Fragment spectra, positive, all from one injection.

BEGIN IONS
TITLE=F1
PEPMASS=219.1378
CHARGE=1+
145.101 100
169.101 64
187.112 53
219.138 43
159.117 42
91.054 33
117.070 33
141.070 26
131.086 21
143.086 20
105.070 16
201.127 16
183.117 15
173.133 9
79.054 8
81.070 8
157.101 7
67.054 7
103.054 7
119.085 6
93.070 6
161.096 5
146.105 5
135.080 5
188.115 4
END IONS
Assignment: Ion formula C14H19O2+; adduct and structure open. (p = 1.00). Retention time: 4.4 min.
Annotated peaks: 67.054 C5H7+ | 79.054 C6H7+ | 81.070 C6H9+ | 91.054 C7H7+ | 93.070 C7H9+ | 103.054 C8H7+ | 105.070 C8H9+ | 117.070 C9H9+ | 119.085 C9H11+ | 131.086 C10H11+ | 135.080 C9H11O+ | 141.070 C11H9+ | 143.086 C11H11+ | 145.101 C11H13+ | 157.101 C12H13+ | 159.117 C12H15+ | 161.096 C11H13O+ | 169.101 C13H13+ | 173.133 C13H17+ | 183.117 C14H15+ | 187.112 C13H15O+ | 201.127 C14H17O+ | 219.138 C14H19O2+ precursor

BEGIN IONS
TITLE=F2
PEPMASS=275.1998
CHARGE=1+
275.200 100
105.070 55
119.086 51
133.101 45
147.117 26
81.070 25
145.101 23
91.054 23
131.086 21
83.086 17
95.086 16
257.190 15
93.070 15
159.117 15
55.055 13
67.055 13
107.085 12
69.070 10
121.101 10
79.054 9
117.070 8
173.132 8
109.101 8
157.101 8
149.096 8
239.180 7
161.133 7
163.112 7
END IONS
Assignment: Ion formula C18H27O2+; adduct and structure open. Class: Fatty Acyls. (p = 1.00). Retention time: 4.4 min.
Annotated peaks: 55.055 C4H7+ | 67.055 C5H7+ | 69.070 C5H9+ | 79.054 C6H7+ | 81.070 C6H9+ | 83.086 C6H11+ | 91.054 C7H7+ | 93.070 C7H9+ | 95.086 C7H11+ | 105.070 C8H9+ | 107.085 C8H11+ | 109.101 C8H13+ | 117.070 C9H9+ | 119.086 C9H11+ | 121.101 C9H13+ | 131.086 C10H11+ | 133.101 C10H13+ | 145.101 C11H13+ | 147.117 C11H15+ | 149.096 C10H13O+ | 157.101 C12H13+ | 159.117 C12H15+ | 161.133 C12H17+ | 163.112 C11H15O+ | 173.132 C13H17+ | 239.180 C18H23+ | 257.190 C18H25O+ | 275.200 C18H27O2+ precursor

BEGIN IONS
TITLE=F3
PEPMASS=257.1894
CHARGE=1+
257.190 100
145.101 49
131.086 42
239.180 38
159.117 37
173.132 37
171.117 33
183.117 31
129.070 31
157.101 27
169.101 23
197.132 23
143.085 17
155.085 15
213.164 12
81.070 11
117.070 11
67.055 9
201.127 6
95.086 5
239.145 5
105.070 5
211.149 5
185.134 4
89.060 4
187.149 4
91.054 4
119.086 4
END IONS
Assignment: Ion formula C18H25O+; adduct and structure open. (p = 1.00). Retention time: 4.5 min.
Annotated peaks: 67.055 C5H7+ | 81.070 C6H9+ | 91.054 C7H7+ | 95.086 C7H11+ | 105.070 C8H9+ | 117.070 C9H9+ | 119.086 C9H11+ | 129.070 C10H9+ | 131.086 C10H11+ | 143.085 C11H11+ | 145.101 C11H13+ | 155.085 C12H11+ | 157.101 C12H13+ | 159.117 C12H15+ | 169.101 C13H13+ | 171.117 C13H15+ | 173.132 C13H17+ | 183.117 C14H15+ | 187.149 C14H19+ | 197.132 C15H17+ | 201.127 C14H17O+ | 211.149 C16H19+ | 213.164 C16H21+ | 239.180 C18H23+ | 257.190 C18H25O+ precursor

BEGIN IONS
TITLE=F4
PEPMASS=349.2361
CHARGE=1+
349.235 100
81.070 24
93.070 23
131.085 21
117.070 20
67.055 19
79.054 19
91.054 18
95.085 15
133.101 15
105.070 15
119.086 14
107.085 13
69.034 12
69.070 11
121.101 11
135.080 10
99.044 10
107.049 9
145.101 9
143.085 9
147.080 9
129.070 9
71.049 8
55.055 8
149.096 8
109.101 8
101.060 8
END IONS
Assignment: Not annotated. Retention time: 4.5 min.

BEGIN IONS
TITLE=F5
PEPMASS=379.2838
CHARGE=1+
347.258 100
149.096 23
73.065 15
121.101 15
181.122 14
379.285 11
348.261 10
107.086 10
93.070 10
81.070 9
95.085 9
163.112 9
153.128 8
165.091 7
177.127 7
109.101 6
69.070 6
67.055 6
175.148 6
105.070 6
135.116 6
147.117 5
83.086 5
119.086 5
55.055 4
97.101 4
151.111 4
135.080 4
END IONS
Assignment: Ion formula C23H39O4+; adduct and structure open. (p = 0.99). Retention time: 4.5 min.
Annotated peaks: 55.055 C4H7+ | 67.055 C5H7+ | 69.070 C5H9+ | 73.065 C4H9O+ | 81.070 C6H9+ | 83.086 C6H11+ | 93.070 C7H9+ | 95.085 C7H11+ | 97.101 C7H13+ | 105.070 C8H9+ | 107.086 C8H11+ | 109.101 C8H13+ | 119.086 C9H11+ | 121.101 C9H13+ | 135.080 C9H11O+ | 135.116 C10H15+ | 147.117 C11H15+ | 149.096 C10H13O+ | 151.111 C10H15O+ | 153.128 C10H17O+ | 163.112 C11H15O+ | 165.091 C10H13O2+ | 175.148 C13H19+ | 177.127 C12H17O+ | 181.122 C11H17O2+ | 347.258 C22H35O3+ | 379.285 C23H39O4+ precursor

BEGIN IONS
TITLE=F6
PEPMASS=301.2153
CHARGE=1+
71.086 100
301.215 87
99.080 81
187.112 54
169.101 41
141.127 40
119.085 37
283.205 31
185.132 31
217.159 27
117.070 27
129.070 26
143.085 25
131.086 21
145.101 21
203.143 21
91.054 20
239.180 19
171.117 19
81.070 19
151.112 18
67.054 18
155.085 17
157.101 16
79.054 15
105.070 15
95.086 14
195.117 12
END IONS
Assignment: Ion formula C20H29O2+; adduct and structure open. (p = 0.99). Retention time: 4.6 min.
Annotated peaks: 67.054 C5H7+ | 71.086 C5H11+ | 79.054 C6H7+ | 81.070 C6H9+ | 91.054 C7H7+ | 95.086 C7H11+ | 99.080 C6H11O+ | 105.070 C8H9+ | 117.070 C9H9+ | 119.085 C9H11+ | 129.070 C10H9+ | 131.086 C10H11+ | 141.127 C9H17O+ | 143.085 C11H11+ | 145.101 C11H13+ | 151.112 C10H15O+ | 155.085 C12H11+ | 157.101 C12H13+ | 169.101 C13H13+ | 171.117 C13H15+ | 185.132 C14H17+ | 187.112 C13H15O+ | 203.143 C14H19O+ | 217.159 C15H21O+ | 239.180 C18H23+ | 283.205 C20H27O+ | 301.215 C20H29O2+ precursor

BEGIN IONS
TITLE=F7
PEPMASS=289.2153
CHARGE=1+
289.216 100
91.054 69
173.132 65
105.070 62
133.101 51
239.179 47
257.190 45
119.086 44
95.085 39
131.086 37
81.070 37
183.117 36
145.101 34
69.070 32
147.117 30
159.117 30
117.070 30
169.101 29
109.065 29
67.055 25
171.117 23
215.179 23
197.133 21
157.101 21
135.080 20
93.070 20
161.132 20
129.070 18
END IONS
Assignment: Ion formula C19H29O2+; adduct and structure open. (p = 1.00). Retention time: 4.6 min.
Annotated peaks: 67.055 C5H7+ | 69.070 C5H9+ | 81.070 C6H9+ | 91.054 C7H7+ | 93.070 C7H9+ | 95.085 C7H11+ | 105.070 C8H9+ | 109.065 C7H9O+ | 117.070 C9H9+ | 119.086 C9H11+ | 129.070 C10H9+ | 131.086 C10H11+ | 133.101 C10H13+ | 135.080 C9H11O+ | 145.101 C11H13+ | 147.117 C11H15+ | 157.101 C12H13+ | 159.117 C12H15+ | 161.132 C12H17+ | 171.117 C13H15+ | 173.132 C13H17+ | 215.179 C16H23+ | 239.179 C18H23+ | 257.190 C18H25O+ | 289.216 C19H29O2+ precursor

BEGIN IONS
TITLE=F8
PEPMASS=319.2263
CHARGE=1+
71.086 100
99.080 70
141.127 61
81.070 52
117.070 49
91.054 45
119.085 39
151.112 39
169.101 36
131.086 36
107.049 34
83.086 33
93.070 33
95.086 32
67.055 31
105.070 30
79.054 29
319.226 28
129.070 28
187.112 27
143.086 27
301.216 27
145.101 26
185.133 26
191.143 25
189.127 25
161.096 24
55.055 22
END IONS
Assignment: Ion formula C20H31O3+; adduct and structure open. (p = 1.00). Retention time: 4.6 min.
Annotated peaks: 55.055 C4H7+ | 67.055 C5H7+ | 71.086 C5H11+ | 79.054 C6H7+ | 81.070 C6H9+ | 83.086 C6H11+ | 91.054 C7H7+ | 93.070 C7H9+ | 95.086 C7H11+ | 99.080 C6H11O+ | 105.070 C8H9+ | 107.049 C7H7O+ | 117.070 C9H9+ | 119.085 C9H11+ | 129.070 C10H9+ | 131.086 C10H11+ | 141.127 C9H17O+ | 143.086 C11H11+ | 145.101 C11H13+ | 151.112 C10H15O+ | 161.096 C11H13O+ | 169.101 C13H13+ | 185.133 C14H17+ | 187.112 C13H15O+ | 189.127 C13H17O+ | 191.143 C13H19O+ | 301.216 C20H29O2+ | 319.226 C20H31O3+ precursor

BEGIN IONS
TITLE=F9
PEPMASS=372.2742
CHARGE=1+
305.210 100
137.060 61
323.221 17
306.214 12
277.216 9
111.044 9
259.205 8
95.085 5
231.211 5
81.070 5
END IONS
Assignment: C20H38NO5+; most likely C20H34O5 as [M+NH4]+. No structure assigned. (p = 0.99). Retention time: 4.6 min.
Candidates for C20H34O5 [M+NH4]+, with the chance of each: COC(=O)CCCCCCCCCCCCC1(O)OC(=O)C(C)=C1C, p=8% | COC1(CCCCCCCCCCCCC(=O)O)OC(=O)C(C)=C1C (in silico), p=7% | other, p=85%
Annotated peaks: 81.070 C6H9+ | 95.085 C7H11+ | 111.044 C6H7O2+ | 137.060 C8H9O2+ | 231.211 C17H27+ | 259.205 C18H27O+ | 277.216 C18H29O2+ | 305.210 C19H29O3+ | 323.221 C19H31O4+

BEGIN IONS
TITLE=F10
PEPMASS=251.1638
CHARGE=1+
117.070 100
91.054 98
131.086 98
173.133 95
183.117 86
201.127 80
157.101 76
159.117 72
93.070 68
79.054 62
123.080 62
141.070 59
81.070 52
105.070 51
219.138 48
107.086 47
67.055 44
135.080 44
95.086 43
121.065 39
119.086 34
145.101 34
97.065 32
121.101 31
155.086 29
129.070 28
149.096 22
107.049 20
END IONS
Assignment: Ion formula C15H23O3+; adduct and structure open. (p = 1.00). Retention time: 4.6 min.
Annotated peaks: 67.055 C5H7+ | 79.054 C6H7+ | 81.070 C6H9+ | 91.054 C7H7+ | 93.070 C7H9+ | 95.086 C7H11+ | 97.065 C6H9O+ | 105.070 C8H9+ | 107.049 C7H7O+ | 107.086 C8H11+ | 117.070 C9H9+ | 119.086 C9H11+ | 121.065 C8H9O+ | 121.101 C9H13+ | 123.080 C8H11O+ | 129.070 C10H9+ | 131.086 C10H11+ | 135.080 C9H11O+ | 145.101 C11H13+ | 149.096 C10H13O+ | 155.086 C12H11+ | 157.101 C12H13+ | 159.117 C12H15+ | 173.133 C13H17+ | 183.117 C14H15+ | 201.127 C14H17O+ | 219.138 C14H19O2+

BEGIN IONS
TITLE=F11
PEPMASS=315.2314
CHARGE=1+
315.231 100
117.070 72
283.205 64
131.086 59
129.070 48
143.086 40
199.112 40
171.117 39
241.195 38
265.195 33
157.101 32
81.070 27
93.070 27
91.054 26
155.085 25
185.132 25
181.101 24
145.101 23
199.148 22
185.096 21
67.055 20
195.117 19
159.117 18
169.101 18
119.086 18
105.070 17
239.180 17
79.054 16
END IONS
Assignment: Ion formula C21H31O2+; adduct and structure open. (p = 1.00). Retention time: 4.6 min.
Annotated peaks: 67.055 C5H7+ | 79.054 C6H7+ | 81.070 C6H9+ | 91.054 C7H7+ | 93.070 C7H9+ | 105.070 C8H9+ | 117.070 C9H9+ | 119.086 C9H11+ | 129.070 C10H9+ | 131.086 C10H11+ | 143.086 C11H11+ | 145.101 C11H13+ | 155.085 C12H11+ | 157.101 C12H13+ | 159.117 C12H15+ | 169.101 C13H13+ | 171.117 C13H15+ | 185.096 C13H13O+ | 185.132 C14H17+ | 199.112 C14H15O+ | 199.148 C15H19+ | 239.180 C18H23+ | 241.195 C18H25+ | 265.195 C20H25+ | 283.205 C20H27O+ | 315.231 C21H31O2+ precursor

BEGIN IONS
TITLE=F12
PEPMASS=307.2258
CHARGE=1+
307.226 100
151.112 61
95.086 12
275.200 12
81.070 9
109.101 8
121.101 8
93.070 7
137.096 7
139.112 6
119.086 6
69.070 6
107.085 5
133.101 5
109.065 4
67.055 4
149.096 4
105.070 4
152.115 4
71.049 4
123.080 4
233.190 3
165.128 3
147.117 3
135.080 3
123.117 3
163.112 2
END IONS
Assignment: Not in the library, but it fragments like FA 18:4 ethyl ester offset by +1.9793 = +O -CH2. That gives C19H30O3 ([M+H]+). The formula is firmer than the structure. Retention time: 4.7 min.
Annotated peaks: 67.055 C5H7+ | 69.070 C5H9+ | 71.049 C4H7O+ | 81.070 C6H9+ | 93.070 C7H9+ | 95.086 C7H11+ | 105.070 C8H9+ | 107.085 C8H11+ | 109.065 C7H9O+ | 109.101 C8H13+ | 119.086 C9H11+ | 121.101 C9H13+ | 123.080 C8H11O+ | 123.117 C9H15+ | 133.101 C10H13+ | 135.080 C9H11O+ | 137.096 C9H13O+ | 147.117 C11H15+ | 149.096 C10H13O+ | 151.112 C10H15O+ | 163.112 C11H15O+ | 165.128 C11H17O+ | 307.226 C19H31O3+ precursor

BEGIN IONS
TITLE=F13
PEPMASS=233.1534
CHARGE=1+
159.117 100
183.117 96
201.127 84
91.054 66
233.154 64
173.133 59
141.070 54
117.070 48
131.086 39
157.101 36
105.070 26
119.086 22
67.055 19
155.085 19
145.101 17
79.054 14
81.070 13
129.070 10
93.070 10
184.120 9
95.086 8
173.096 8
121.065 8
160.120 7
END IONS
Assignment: Ion formula C15H21O2+; adduct and structure open. (p = 1.00). Retention time: 4.7 min.
Annotated peaks: 67.055 C5H7+ | 79.054 C6H7+ | 81.070 C6H9+ | 91.054 C7H7+ | 93.070 C7H9+ | 95.086 C7H11+ | 105.070 C8H9+ | 117.070 C9H9+ | 119.086 C9H11+ | 121.065 C8H9O+ | 129.070 C10H9+ | 131.086 C10H11+ | 145.101 C11H13+ | 155.085 C12H11+ | 157.101 C12H13+ | 159.117 C12H15+ | 173.096 C12H13O+ | 173.133 C13H17+ | 183.117 C14H15+ | 201.127 C14H17O+ | 233.154 C15H21O2+ precursor

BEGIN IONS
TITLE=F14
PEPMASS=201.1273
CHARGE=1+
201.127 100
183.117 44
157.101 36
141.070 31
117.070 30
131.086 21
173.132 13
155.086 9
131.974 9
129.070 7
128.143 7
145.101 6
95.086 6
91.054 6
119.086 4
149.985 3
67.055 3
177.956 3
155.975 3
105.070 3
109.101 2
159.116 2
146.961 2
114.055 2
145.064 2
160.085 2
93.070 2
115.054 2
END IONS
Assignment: Ion formula C14H17O+; adduct and structure open. (p = 1.00) Possibly an in-source product of F10. Retention time: 4.7 min.
Annotated peaks: 67.055 C5H7+ | 91.054 C7H7+ | 93.070 C7H9+ | 95.086 C7H11+ | 105.070 C8H9+ | 109.101 C8H13+ | 115.054 C9H7+ | 117.070 C9H9+ | 119.086 C9H11+ | 129.070 C10H9+ | 131.086 C10H11+ | 141.070 C11H9+ | 145.064 C10H9O+ | 145.101 C11H13+ | 155.086 C12H11+ | 157.101 C12H13+ | 159.116 C12H15+ | 173.132 C13H17+ | 183.117 C14H15+ | 201.127 C14H17O+ precursor

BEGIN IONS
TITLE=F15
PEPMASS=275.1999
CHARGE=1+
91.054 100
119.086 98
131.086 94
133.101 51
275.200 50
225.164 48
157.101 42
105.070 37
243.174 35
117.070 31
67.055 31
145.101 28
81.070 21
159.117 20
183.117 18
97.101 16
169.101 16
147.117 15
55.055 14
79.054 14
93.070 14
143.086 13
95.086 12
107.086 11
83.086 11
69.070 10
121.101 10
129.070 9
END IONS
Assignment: Ion formula C18H27O2+; adduct and structure open. Class: Fatty Acyls. (p = 1.00). Retention time: 4.7 min.
Annotated peaks: 55.055 C4H7+ | 67.055 C5H7+ | 69.070 C5H9+ | 79.054 C6H7+ | 81.070 C6H9+ | 83.086 C6H11+ | 91.054 C7H7+ | 93.070 C7H9+ | 95.086 C7H11+ | 97.101 C7H13+ | 105.070 C8H9+ | 107.086 C8H11+ | 117.070 C9H9+ | 119.086 C9H11+ | 121.101 C9H13+ | 129.070 C10H9+ | 131.086 C10H11+ | 133.101 C10H13+ | 143.086 C11H11+ | 145.101 C11H13+ | 147.117 C11H15+ | 157.101 C12H13+ | 159.117 C12H15+ | 225.164 C17H21+ | 243.174 C17H23O+ | 275.200 C18H27O2+ precursor

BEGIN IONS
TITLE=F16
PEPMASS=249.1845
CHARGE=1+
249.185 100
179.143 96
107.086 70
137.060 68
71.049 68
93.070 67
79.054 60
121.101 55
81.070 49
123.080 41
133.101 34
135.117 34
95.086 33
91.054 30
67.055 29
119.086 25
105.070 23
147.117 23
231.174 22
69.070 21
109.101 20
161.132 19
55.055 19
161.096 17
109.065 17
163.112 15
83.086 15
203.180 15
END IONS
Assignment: Ion formula C16H25O2+; adduct and structure open. (p = 1.00). Retention time: 4.7 min.
Annotated peaks: 55.055 C4H7+ | 67.055 C5H7+ | 69.070 C5H9+ | 71.049 C4H7O+ | 79.054 C6H7+ | 81.070 C6H9+ | 83.086 C6H11+ | 91.054 C7H7+ | 93.070 C7H9+ | 95.086 C7H11+ | 105.070 C8H9+ | 107.086 C8H11+ | 109.065 C7H9O+ | 109.101 C8H13+ | 119.086 C9H11+ | 121.101 C9H13+ | 123.080 C8H11O+ | 133.101 C10H13+ | 135.117 C10H15+ | 137.060 C8H9O2+ | 147.117 C11H15+ | 161.096 C11H13O+ | 161.132 C12H17+ | 163.112 C11H15O+ | 179.143 C12H19O+ | 203.180 C15H23+ | 231.174 C16H23O+ | 249.185 C16H25O2+ precursor

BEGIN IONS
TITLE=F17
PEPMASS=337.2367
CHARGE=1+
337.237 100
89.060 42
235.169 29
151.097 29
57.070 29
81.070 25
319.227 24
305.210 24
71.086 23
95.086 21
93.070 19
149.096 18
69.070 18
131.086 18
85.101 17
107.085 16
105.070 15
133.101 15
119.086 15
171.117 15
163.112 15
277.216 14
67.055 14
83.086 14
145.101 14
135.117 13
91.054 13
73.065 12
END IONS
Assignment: C20H33O4+; most likely C20H32O4 as [M+H]+. No structure assigned. (p = 0.82). Retention time: 4.8 min.
Annotated peaks: 57.070 C4H9+ | 67.055 C5H7+ | 69.070 C5H9+ | 71.086 C5H11+ | 73.065 C4H9O+ | 81.070 C6H9+ | 83.086 C6H11+ | 85.101 C6H13+ | 91.054 C7H7+ | 93.070 C7H9+ | 95.086 C7H11+ | 105.070 C8H9+ | 107.085 C8H11+ | 119.086 C9H11+ | 131.086 C10H11+ | 133.101 C10H13+ | 135.117 C10H15+ | 145.101 C11H13+ | 149.096 C10H13O+ | 151.097 C6H15O4+ | 163.112 C11H15O+ | 171.117 C13H15+ | 235.169 C15H23O2+ | 277.216 C18H29O2+ | 305.210 C19H29O3+ | 319.227 C20H31O3+ | 337.237 C20H33O4+ precursor

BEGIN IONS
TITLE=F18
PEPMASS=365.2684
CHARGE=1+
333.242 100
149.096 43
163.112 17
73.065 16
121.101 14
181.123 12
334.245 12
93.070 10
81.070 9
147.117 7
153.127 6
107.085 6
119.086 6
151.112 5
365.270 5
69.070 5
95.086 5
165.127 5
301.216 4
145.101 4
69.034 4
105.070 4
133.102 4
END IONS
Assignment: Best ion formula, uncertain: C22H37O4+. (p = 0.77). Retention time: 4.8 min.
Annotated peaks: 69.034 C4H5O+ | 69.070 C5H9+ | 73.065 C4H9O+ | 81.070 C6H9+ | 93.070 C7H9+ | 95.086 C7H11+ | 105.070 C8H9+ | 107.085 C8H11+ | 119.086 C9H11+ | 121.101 C9H13+ | 133.102 C10H13+ | 145.101 C11H13+ | 147.117 C11H15+ | 149.096 C10H13O+ | 151.112 C10H15O+ | 153.127 C10H17O+ | 163.112 C11H15O+ | 165.127 C11H17O+ | 181.123 C11H17O2+ | 301.216 C20H29O2+ | 333.242 C21H33O3+ | 365.270 C22H37O4+ precursor

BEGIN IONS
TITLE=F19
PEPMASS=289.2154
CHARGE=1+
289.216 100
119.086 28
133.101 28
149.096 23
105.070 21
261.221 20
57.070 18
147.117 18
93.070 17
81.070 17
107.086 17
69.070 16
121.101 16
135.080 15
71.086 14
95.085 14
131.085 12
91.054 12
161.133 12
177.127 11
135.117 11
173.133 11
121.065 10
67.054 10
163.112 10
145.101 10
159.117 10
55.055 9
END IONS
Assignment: Ion formula C19H29O2+; adduct and structure open. (p = 1.00). Retention time: 4.9 min.
Annotated peaks: 55.055 C4H7+ | 57.070 C4H9+ | 67.054 C5H7+ | 69.070 C5H9+ | 71.086 C5H11+ | 81.070 C6H9+ | 91.054 C7H7+ | 93.070 C7H9+ | 95.085 C7H11+ | 105.070 C8H9+ | 107.086 C8H11+ | 119.086 C9H11+ | 121.065 C8H9O+ | 121.101 C9H13+ | 131.085 C10H11+ | 133.101 C10H13+ | 135.080 C9H11O+ | 135.117 C10H15+ | 145.101 C11H13+ | 147.117 C11H15+ | 149.096 C10H13O+ | 159.117 C12H15+ | 161.133 C12H17+ | 163.112 C11H15O+ | 173.133 C13H17+ | 177.127 C12H17O+ | 261.221 C18H29O+ | 289.216 C19H29O2+ precursor

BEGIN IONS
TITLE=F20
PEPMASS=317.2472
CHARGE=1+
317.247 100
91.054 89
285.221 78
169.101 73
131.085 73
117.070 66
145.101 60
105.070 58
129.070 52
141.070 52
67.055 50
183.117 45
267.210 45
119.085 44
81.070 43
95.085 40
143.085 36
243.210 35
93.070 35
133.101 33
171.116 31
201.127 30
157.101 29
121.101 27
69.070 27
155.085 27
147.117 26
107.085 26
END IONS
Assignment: Ion formula C21H33O2+; adduct and structure open. (p = 1.00). Retention time: 4.9 min.
Annotated peaks: 67.055 C5H7+ | 69.070 C5H9+ | 81.070 C6H9+ | 91.054 C7H7+ | 93.070 C7H9+ | 95.085 C7H11+ | 105.070 C8H9+ | 107.085 C8H11+ | 117.070 C9H9+ | 119.085 C9H11+ | 121.101 C9H13+ | 129.070 C10H9+ | 131.085 C10H11+ | 133.101 C10H13+ | 141.070 C11H9+ | 143.085 C11H11+ | 145.101 C11H13+ | 147.117 C11H15+ | 155.085 C12H11+ | 157.101 C12H13+ | 169.101 C13H13+ | 171.116 C13H15+ | 201.127 C14H17O+ | 243.210 C18H27+ | 267.210 C20H27+ | 285.221 C20H29O+ | 317.247 C21H33O2+ precursor

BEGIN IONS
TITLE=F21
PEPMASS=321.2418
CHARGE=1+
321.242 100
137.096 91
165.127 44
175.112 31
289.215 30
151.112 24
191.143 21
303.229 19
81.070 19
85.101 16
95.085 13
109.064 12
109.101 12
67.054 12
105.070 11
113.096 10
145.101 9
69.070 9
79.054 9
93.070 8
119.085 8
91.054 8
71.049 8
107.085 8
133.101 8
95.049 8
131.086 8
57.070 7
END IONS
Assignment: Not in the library, but it fragments like FA 18:4 ethyl ester offset by +15.9949 = +O. That gives C20H32O3 ([M+H]+). Treat the relationship as a lead only. Retention time: 4.9 min.
Annotated peaks: 57.070 C4H9+ | 67.054 C5H7+ | 69.070 C5H9+ | 71.049 C4H7O+ | 79.054 C6H7+ | 81.070 C6H9+ | 91.054 C7H7+ | 93.070 C7H9+ | 95.049 C6H7O+ | 95.085 C7H11+ | 105.070 C8H9+ | 107.085 C8H11+ | 109.064 C7H9O+ | 109.101 C8H13+ | 113.096 C7H13O+ | 119.085 C9H11+ | 131.086 C10H11+ | 133.101 C10H13+ | 137.096 C9H13O+ | 145.101 C11H13+ | 151.112 C10H15O+ | 165.127 C11H17O+ | 175.112 C12H15O+ | 191.143 C13H19O+ | 321.242 C20H33O3+ precursor

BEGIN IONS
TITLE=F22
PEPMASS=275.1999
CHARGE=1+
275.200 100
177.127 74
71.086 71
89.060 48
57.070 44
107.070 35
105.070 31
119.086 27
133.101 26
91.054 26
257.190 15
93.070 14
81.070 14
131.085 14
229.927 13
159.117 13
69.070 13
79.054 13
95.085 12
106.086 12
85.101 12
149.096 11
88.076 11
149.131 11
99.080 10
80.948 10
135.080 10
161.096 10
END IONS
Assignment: Ion formula C18H27O2+; adduct and structure open. (p = 0.99). Retention time: 5.0 min.
Annotated peaks: 57.070 C4H9+ | 69.070 C5H9+ | 71.086 C5H11+ | 79.054 C6H7+ | 81.070 C6H9+ | 85.101 C6H13+ | 91.054 C7H7+ | 93.070 C7H9+ | 95.085 C7H11+ | 99.080 C6H11O+ | 105.070 C8H9+ | 119.086 C9H11+ | 131.085 C10H11+ | 133.101 C10H13+ | 135.080 C9H11O+ | 149.096 C10H13O+ | 159.117 C12H15+ | 161.096 C11H13O+ | 177.127 C12H17O+ | 257.190 C18H25O+ | 275.200 C18H27O2+ precursor

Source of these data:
Source given for the study: environmental samples
MS platform: Q Exactive
Preparation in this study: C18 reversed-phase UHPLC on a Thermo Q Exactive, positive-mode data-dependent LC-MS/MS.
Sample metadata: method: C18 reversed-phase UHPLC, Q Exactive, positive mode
Data set: EMP 500 Metabolomics
Tags: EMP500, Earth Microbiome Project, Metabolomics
